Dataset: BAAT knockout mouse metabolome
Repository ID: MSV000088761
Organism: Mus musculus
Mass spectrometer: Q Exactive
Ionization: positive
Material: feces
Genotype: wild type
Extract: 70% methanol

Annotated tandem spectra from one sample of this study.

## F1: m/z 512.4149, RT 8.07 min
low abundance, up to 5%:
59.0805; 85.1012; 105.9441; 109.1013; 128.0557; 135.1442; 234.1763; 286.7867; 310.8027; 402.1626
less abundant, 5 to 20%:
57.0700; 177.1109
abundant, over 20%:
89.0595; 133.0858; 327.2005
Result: Likely formula C26H54O8 ([M+NH4]+, ion C26H58NO8+). Class: Organooxygen compounds. (p = 0.94).
Structure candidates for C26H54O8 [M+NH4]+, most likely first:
- Dodecylheptaglycol, CCCCCCCCCCCCOCCOCCOCCOCCOCCOCCOCCO (0.30)
- CCCCCCCCCCC(C)OCCOCCOCCOCCOCCOCCOCCO (in silico) (0.05)
- something else (0.65)
Fragment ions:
- 327.2005 C14H31O8+
- 177.1109 C8H17O4+
- 133.0858 C6H13O3+
- 109.1013 C8H13+
- 89.0595 C4H9O2+
- 57.0700 C4H9+

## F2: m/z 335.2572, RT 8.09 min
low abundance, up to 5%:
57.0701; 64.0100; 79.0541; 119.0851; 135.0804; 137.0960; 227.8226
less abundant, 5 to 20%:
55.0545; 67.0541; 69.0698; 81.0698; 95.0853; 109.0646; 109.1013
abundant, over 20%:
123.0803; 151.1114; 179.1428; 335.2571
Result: The ion is C21H35O3+. (p = 1.00).
Fragment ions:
- 335.2571 precursor
- 179.1428 C12H19O+
- 151.1114 C10H15O+
- 137.0960 C9H13O+
- 135.0804 C9H11O+
- 123.0803 C8H11O+
- 119.0851 C9H11+
- 109.1013 C8H13+
- 109.0646 C7H9O+
- 95.0853 C7H11+
- 81.0698 C6H9+
- 79.0541 C6H7+
- 69.0698 C5H9+
- 67.0541 C5H7+
- 57.0701 C4H9+
- 55.0545 C4H7+

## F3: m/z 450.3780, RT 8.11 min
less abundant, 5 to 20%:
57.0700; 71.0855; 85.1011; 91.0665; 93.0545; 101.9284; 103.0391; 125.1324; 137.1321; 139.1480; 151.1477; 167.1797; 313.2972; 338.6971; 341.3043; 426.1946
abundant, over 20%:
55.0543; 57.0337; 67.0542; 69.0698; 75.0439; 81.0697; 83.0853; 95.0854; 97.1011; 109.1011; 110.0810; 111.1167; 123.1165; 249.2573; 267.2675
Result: Likely formula C24H48O6 ([M+NH4]+, ion C24H52NO6+). Class: Fatty Acyls. (p = 0.97).
Fragment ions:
- 341.3043 C21H41O3+
- 167.1797 C12H23+
- 151.1477 C11H19+
- 139.1480 C10H19+
- 137.1321 C10H17+
- 125.1324 C9H17+
- 123.1165 C9H15+
- 111.1167 C8H15+
- 109.1011 C8H13+
- 103.0391 C4H7O3+
- 97.1011 C7H13+
- 95.0854 C7H11+
- 93.0545 C3H9O3+
- 85.1011 C6H13+
- 83.0853 C6H11+
- 81.0697 C6H9+
- 75.0439 C3H7O2+
- 71.0855 C5H11+
- 69.0698 C5H9+
- 67.0542 C5H7+
- 57.0700 C4H9+
- 57.0337 C3H5O+
- 55.0543 C4H7+

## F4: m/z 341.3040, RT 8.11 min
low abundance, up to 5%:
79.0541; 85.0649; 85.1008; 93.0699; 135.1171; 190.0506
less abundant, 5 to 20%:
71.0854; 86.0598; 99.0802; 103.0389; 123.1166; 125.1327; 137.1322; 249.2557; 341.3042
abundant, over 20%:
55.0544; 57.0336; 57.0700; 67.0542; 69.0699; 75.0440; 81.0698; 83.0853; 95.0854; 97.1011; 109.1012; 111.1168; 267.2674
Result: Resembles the [M+H-H2O]+ spectrum of MG 18:1 (m/z 339.2894); the precursor differs by +H2. That gives C21H41O3+. Probably two more hydrogens (a reduced form); the site is not known. Treat the relationship as a lead only.
Fragment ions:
- 341.3042 precursor
- 267.2674 C18H35O+ (loss of C3H6O2)
- 137.1322 C10H17+
- 135.1171 C10H15+
- 125.1327 C9H17+
- 123.1166 C9H15+
- 111.1168 C8H15+
- 109.1012 C8H13+
- 99.0802 C6H11O+
- 97.1011 C7H13+
- 95.0854 C7H11+
- 93.0699 C7H9+
- 85.1008 C6H13+
- 85.0649 C5H9O+
- 83.0853 C6H11+
- 81.0698 C6H9+
- 79.0541 C6H7+
- 71.0854 C5H11+
- 69.0699 C5H9+
- 67.0542 C5H7+
- 57.0700 C4H9+
- 57.0336 C3H5O+
- 55.0544 C4H7+

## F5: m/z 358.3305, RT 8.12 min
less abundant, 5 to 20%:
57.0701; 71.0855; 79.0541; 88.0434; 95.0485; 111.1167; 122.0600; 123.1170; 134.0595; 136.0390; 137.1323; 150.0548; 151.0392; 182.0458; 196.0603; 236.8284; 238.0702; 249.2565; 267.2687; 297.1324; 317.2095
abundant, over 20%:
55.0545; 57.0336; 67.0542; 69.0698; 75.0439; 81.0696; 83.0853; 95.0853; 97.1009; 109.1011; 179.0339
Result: Likely formula C21H40O3 ([M+NH4]+, ion C21H44NO3+). (p = 0.91).
Fragment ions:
- 267.2687 C18H35O+ (loss of C3H9NO2)
- 249.2565 C18H33+
- 137.1323 C10H17+
- 123.1170 C9H15+
- 111.1167 C8H15+
- 109.1011 C8H13+
- 97.1009 C7H13+
- 95.0853 C7H11+
- 95.0485 C6H7O+
- 83.0853 C6H11+
- 81.0696 C6H9+
- 79.0541 C6H7+
- 75.0439 C3H7O2+
- 71.0855 C5H11+
- 69.0698 C5H9+
- 67.0542 C5H7+
- 57.0701 C4H9+
- 57.0336 C3H5O+
- 55.0545 C4H7+

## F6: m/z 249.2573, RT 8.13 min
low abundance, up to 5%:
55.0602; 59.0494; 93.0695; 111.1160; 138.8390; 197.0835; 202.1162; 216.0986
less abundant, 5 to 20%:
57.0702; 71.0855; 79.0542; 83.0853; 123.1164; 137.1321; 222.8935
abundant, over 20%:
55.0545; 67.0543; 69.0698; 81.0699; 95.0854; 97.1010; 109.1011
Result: The ion is C18H33+. (p = 1.00) Possibly an in-source product of F3.
Fragment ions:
- 137.1321 C10H17+
- 123.1164 C9H15+
- 111.1160 C8H15+
- 109.1011 C8H13+
- 97.1010 C7H13+
- 95.0854 C7H11+
- 83.0853 C6H11+
- 81.0699 C6H9+
- 79.0542 C6H7+
- 71.0855 C5H11+
- 69.0698 C5H9+
- 67.0543 C5H7+
- 57.0702 C4H9+
- 55.0545 C4H7+

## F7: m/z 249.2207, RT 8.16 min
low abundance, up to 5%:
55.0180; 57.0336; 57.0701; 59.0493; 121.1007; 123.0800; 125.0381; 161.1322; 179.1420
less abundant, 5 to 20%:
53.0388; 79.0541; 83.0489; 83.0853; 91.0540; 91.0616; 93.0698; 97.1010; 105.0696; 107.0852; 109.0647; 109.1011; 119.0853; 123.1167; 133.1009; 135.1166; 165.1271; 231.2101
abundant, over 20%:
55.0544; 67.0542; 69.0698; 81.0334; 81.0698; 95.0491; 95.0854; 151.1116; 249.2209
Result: The ion is C17H29O+. (p = 1.00).
Fragment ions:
- 249.2209 precursor
- 231.2101 C17H27+ (loss of H2O)
- 179.1420 C12H19O+ (loss of C5H10)
- 165.1271 C11H17O+ (loss of C6H12)
- 161.1322 C12H17+ (loss of C5H12O)
- 151.1116 C10H15O+ (loss of C7H14)
- 135.1166 C10H15+
- 133.1009 C10H13+
- 123.1167 C9H15+
- 123.0800 C8H11O+
- 121.1007 C9H13+
- 119.0853 C9H11+
- 109.1011 C8H13+
- 109.0647 C7H9O+
- 107.0852 C8H11+
- 105.0696 C8H9+
- 97.1010 C7H13+
- 95.0854 C7H11+
- 95.0491 C6H7O+
- 93.0698 C7H9+
- 91.0540 C7H7+
- 83.0853 C6H11+
- 83.0489 C5H7O+
- 81.0698 C6H9+
- 81.0334 C5H5O+
- 79.0541 C6H7+
- 69.0698 C5H9+
- 67.0542 C5H7+
- 59.0493 C3H7O+
- 57.0701 C4H9+
- 57.0336 C3H5O+
- 55.0544 C4H7+
- 55.0180 C3H3O+
- 53.0388 C4H5+

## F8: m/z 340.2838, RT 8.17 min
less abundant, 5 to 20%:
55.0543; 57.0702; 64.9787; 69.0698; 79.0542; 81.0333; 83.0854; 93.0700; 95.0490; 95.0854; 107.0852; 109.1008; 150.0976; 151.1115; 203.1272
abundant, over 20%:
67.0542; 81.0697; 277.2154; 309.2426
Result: Best ion formula, uncertain: C20H38NO3+. (p = 0.90).
Structure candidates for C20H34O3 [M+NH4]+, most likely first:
- 11-(5-pentylfuran-2-yl)undecanoic acid, CCCCCc1ccc(CCCCCCCCCCC(=O)O)o1 (0.30)
- something else (0.70)
Fragment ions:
- 309.2426 C19H33O3+ (loss of CH5N)
- 277.2154 C18H29O2+ (loss of C2H9NO)
- 151.1115 C10H15O+
- 109.1008 C8H13+
- 107.0852 C8H11+
- 95.0854 C7H11+
- 95.0490 C6H7O+
- 93.0700 C7H9+
- 83.0854 C6H11+
- 81.0697 C6H9+
- 81.0333 C5H5O+
- 79.0542 C6H7+
- 69.0698 C5H9+
- 67.0542 C5H7+
- 57.0702 C4H9+
- 55.0543 C4H7+

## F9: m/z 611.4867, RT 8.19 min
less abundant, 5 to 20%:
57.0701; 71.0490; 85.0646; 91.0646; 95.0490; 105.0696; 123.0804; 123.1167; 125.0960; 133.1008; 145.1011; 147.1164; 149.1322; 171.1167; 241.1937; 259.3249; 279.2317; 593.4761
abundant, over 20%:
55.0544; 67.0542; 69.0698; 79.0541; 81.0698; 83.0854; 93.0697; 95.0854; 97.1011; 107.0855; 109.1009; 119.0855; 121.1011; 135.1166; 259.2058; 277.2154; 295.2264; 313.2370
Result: Best ion formula, uncertain: C36H67O7+. (p = 0.77).
Structure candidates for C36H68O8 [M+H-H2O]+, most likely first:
- CCCCCC=CCC(O)C(O)CCCCCCCC(=O)OC(CCCCCCCC(=O)O)C(O)CCCCCCCCO (in silico) (0.07)
- CCCCCC=CCC(O)C(O)CCCCCCCC(=O)OC(CCCCCCCC(=O)O)C(O)CC(O)CCCCCC (in silico) (0.06)
- something else (0.87)
Fragment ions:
- 593.4761 C36H65O6+ (loss of H2O)
- 313.2370 C18H33O4+
- 295.2264 C18H31O3+
- 279.2317 C18H31O2+
- 277.2154 C18H29O2+
- 259.2058 C18H27O+
- 171.1167 C13H15+
- 149.1322 C11H17+
- 147.1164 C11H15+
- 145.1011 C11H13+
- 135.1166 C10H15+
- 133.1008 C10H13+
- 125.0960 C8H13O+
- 123.1167 C9H15+
- 123.0804 C8H11O+
- 121.1011 C9H13+
- 119.0855 C9H11+
- 109.1009 C8H13+
- 107.0855 C8H11+
- 105.0696 C8H9+
- 97.1011 C7H13+
- 95.0854 C7H11+
- 95.0490 C6H7O+
- 93.0697 C7H9+
- 85.0646 C5H9O+
- 83.0854 C6H11+
- 81.0698 C6H9+
- 79.0541 C6H7+
- 71.0490 C4H7O+
- 69.0698 C5H9+
- 67.0542 C5H7+
- 57.0701 C4H9+
- 55.0544 C4H7+

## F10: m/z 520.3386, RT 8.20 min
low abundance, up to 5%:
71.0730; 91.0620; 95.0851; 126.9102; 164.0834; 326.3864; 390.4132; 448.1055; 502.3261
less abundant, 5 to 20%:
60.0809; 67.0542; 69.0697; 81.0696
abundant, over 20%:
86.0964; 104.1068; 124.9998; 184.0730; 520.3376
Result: LPC 18:2, C26H50NO7P, [M+H]+; lysophosphatidylcholine by its class-specific fragments.
Fragment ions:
- 520.3376 precursor
- 184.0730 C5H15NO4P+
- 124.9998 C2H6O4P+
- 104.1068 C5H14NO+
- 95.0851 C7H11+
- 86.0964 C5H12N+
- 81.0696 C6H9+
- 69.0697 C5H9+
- 67.0542 C5H7+
- 60.0809 C3H10N+

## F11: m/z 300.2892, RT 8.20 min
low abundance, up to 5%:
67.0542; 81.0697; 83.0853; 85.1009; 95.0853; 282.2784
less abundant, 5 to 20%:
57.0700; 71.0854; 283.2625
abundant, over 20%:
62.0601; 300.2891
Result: Neutral formula C18H37NO2 ([M+H]+); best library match Palmitoylethanolamide, SMILES CCCCCCCCCCCCCCCC(=O)NCCO. The spectrum does not place double bonds or branches. Belongs to Organic acids and derivatives > Carboximidic acids and derivatives.
Fragment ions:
- 300.2891 precursor
- 283.2625 C18H35O2+ (loss of NH3)
- 282.2784 C18H36NO+ (loss of H2O)
- 95.0853 C7H11+
- 85.1009 C6H13+
- 83.0853 C6H11+
- 81.0697 C6H9+
- 71.0854 C5H11+
- 67.0542 C5H7+
- 62.0601 C2H8NO+
- 57.0700 C4H9+

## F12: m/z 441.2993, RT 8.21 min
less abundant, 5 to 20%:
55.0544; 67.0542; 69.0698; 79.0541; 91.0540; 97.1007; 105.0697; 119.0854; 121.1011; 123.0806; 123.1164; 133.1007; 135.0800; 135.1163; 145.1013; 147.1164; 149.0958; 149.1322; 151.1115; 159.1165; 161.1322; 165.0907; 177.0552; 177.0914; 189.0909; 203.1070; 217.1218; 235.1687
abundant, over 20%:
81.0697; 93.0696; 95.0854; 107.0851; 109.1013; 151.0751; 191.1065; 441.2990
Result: Best ion formula, uncertain: C28H41O4+. Class: Prenol lipids. (p = 0.69).
Fragment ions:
- 441.2990 precursor
- 235.1687 C15H23O2+
- 217.1218 C14H17O2+
- 203.1070 C13H15O2+
- 191.1065 C12H15O2+
- 189.0909 C12H13O2+
- 177.0914 C11H13O2+
- 177.0552 C10H9O3+
- 165.0907 C10H13O2+
- 161.1322 C12H17+
- 159.1165 C12H15+
- 151.1115 C10H15O+
- 151.0751 C9H11O2+
- 149.1322 C11H17+
- 149.0958 C10H13O+
- 147.1164 C11H15+
- 145.1013 C11H13+
- 135.1163 C10H15+
- 135.0800 C9H11O+
- 133.1007 C10H13+
- 123.1164 C9H15+
- 123.0806 C8H11O+
- 121.1011 C9H13+
- 119.0854 C9H11+
- 109.1013 C8H13+
- 107.0851 C8H11+
- 105.0697 C8H9+
- 97.1007 C7H13+
- 95.0854 C7H11+
- 93.0696 C7H9+
- 91.0540 C7H7+
- 81.0697 C6H9+
- 79.0541 C6H7+
- 69.0698 C5H9+
- 67.0542 C5H7+
- 55.0544 C4H7+

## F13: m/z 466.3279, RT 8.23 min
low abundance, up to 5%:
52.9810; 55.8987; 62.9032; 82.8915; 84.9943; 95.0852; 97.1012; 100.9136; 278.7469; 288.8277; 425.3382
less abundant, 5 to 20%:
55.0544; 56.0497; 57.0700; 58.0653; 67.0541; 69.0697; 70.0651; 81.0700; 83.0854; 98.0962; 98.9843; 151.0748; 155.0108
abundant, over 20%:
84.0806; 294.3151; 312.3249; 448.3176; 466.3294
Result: Likely formula C23H48NO6P ([M+H]+, ion C23H49NO6P+). Class: Glycerophospholipids. (p = 0.96).
Fragment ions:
- 466.3294 precursor
- 448.3176 C23H47NO5P+ (loss of H2O)
- 312.3249 C20H42NO+
- 294.3151 C20H40N+
- 155.0108 C3H8O5P+
- 151.0748 C9H11O2+
- 98.9843 H4O4P+
- 98.0962 C6H12N+
- 97.1012 C7H13+
- 95.0852 C7H11+
- 84.0806 C5H10N+
- 83.0854 C6H11+
- 81.0700 C6H9+
- 70.0651 C4H8N+
- 69.0697 C5H9+
- 67.0541 C5H7+
- 58.0653 C3H8N+
- 57.0700 C4H9+
- 56.0497 C3H6N+
- 55.0544 C4H7+

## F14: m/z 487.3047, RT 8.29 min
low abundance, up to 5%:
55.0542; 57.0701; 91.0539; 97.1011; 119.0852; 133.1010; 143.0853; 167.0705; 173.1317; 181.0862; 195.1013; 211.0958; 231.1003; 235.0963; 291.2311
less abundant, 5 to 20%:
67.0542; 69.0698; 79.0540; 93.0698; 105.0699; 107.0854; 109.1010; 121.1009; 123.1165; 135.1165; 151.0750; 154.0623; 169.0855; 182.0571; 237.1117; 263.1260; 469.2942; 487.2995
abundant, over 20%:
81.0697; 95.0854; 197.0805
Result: The ion is C29H43O6+. Class: Prenol lipids. (p = 1.00).
Fragment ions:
- 487.2995 precursor
- 469.2942 C29H41O5+ (loss of H2O)
- 237.1117 C13H17O4+
- 231.1003 C14H15O3+
- 197.0805 C10H13O4+
- 195.1013 C11H15O3+
- 181.0862 C10H13O3+
- 169.0855 C9H13O3+
- 154.0623 C8H10O3+•
- 151.0750 C9H11O2+
- 135.1165 C10H15+
- 133.1010 C10H13+
- 123.1165 C9H15+
- 121.1009 C9H13+
- 119.0852 C9H11+
- 109.1010 C8H13+
- 107.0854 C8H11+
- 105.0699 C8H9+
- 95.0854 C7H11+
- 93.0698 C7H9+
- 91.0539 C7H7+
- 81.0697 C6H9+
- 79.0540 C6H7+
- 69.0698 C5H9+
- 67.0542 C5H7+

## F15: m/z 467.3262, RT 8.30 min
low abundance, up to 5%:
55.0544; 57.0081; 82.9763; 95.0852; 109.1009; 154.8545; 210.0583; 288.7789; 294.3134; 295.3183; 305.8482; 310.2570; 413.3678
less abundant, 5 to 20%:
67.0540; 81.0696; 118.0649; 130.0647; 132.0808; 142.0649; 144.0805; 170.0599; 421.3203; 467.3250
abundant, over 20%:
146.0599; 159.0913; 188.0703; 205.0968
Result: Likely formula C29H42N2O3 ([M+H]+, ion C29H43N2O3+). Class: Carboxylic acids and derivatives. (p = 0.98).
Fragment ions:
- 467.3250 precursor
- 421.3203 C28H41N2O+ (loss of CH2O2)
- 205.0968 C11H13N2O2+
- 188.0703 C11H10NO2+
- 170.0599 C11H8NO+
- 159.0913 C10H11N2+
- 146.0599 C9H8NO+
- 144.0805 C10H10N+
- 142.0649 C10H8N+
- 132.0808 C9H10N+
- 130.0647 C9H8N+
- 118.0649 C8H8N+
- 95.0852 C7H11+
- 81.0696 C6H9+
- 67.0540 C5H7+

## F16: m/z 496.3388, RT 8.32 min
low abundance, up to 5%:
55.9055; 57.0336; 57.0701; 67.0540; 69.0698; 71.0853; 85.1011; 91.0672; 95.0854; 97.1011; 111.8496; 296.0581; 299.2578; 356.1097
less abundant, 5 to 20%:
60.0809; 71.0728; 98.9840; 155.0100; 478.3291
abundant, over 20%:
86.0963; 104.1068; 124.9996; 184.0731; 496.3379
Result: LPC 16:0, C24H50NO7P, [M+H]+; lysophosphatidylcholine by its class-specific fragments.
Fragment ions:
- 496.3379 precursor
- 478.3291 C24H49NO6P+ (loss of H2O)
- 184.0731 C5H15NO4P+
- 155.0100 C3H8O5P+
- 124.9996 C2H6O4P+
- 104.1068 C5H14NO+
- 98.9840 H4O4P+
- 86.0963 C5H12N+
- 60.0809 C3H10N+

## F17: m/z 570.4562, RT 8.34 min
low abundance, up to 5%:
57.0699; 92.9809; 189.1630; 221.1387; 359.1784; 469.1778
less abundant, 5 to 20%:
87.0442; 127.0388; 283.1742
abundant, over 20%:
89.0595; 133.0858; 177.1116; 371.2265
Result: Likely formula C29H60O9 ([M+NH4]+, ion C29H64NO9+). Class: Organooxygen compounds. (p = 0.95).
Structure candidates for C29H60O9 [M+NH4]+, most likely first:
- CCCCCCCCCCCC(C)OCCOCCOCCOCCOCCOCCOCCOCCO (0.26)
- CCCCCCCCCCCCCOCCOCCOCCOCCOCCOCCOCCOCCO (0.14)
- CCCCCCCCCCC(CC)OCCOCCOCCOCCOCCOCCOCCOCCO (in silico) (0.04)
- CCCCCCC(CCCCCC)OCCOCCOCCOCCOCCOCCOCCOCCO (in silico) (0.03)
- something else (0.53)
Fragment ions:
- 371.2265 C16H35O9+
- 283.1742 C12H27O7+
- 221.1387 C10H21O5+
- 189.1630 C14H21+
- 177.1116 C8H17O4+
- 133.0858 C6H13O3+
- 127.0388 C6H7O3+
- 89.0595 C4H9O2+
- 87.0442 C4H7O2+

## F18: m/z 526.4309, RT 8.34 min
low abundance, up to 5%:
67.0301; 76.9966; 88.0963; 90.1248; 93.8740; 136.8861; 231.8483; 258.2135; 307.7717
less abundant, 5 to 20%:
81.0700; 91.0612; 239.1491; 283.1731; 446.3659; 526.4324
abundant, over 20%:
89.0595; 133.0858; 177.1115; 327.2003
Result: Likely formula C27H56O8 ([M+NH4]+, ion C27H60NO8+). Class: Organooxygen compounds. (p = 0.96).
Structure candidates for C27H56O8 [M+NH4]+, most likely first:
- CCCCCCCCCCCCCOCCOCCOCCOCCOCCOCCOCCO (0.19)
- CCCCCCCCCCCC(C)OCCOCCOCCOCCOCCOCCOCCO (in silico) (0.10)
- something else (0.71)
Fragment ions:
- 526.4324 precursor
- 327.2003 C14H31O8+
- 239.1491 C10H23O6+
- 81.0700 C6H9+
